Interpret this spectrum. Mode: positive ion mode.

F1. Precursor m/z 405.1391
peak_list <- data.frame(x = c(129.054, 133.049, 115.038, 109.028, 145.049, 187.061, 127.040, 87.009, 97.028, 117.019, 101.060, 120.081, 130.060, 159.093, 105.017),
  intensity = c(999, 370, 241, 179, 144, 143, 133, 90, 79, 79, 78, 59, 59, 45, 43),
  assignment = c("C6H9O3+", "C5H9O4+", "C5H7O3+", "C6H5O2+", "C6H9O4+", NA, "C6H7O3+", "C3H3O3+", "C5H5O2+", "C4H5O4+", "C5H9O2+", NA, NA, NA, "C3H5O4+"))
What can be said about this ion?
Ion formula C17H25O11+; adduct and structure open. Confidence 0.92. RT = 241 s

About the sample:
Source given for the study: food metagenome
MS platform: maXis
Method: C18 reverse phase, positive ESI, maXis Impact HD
Material: food
Extract: ethanol-water
Project: GFOP - Food - Plate1-26;28
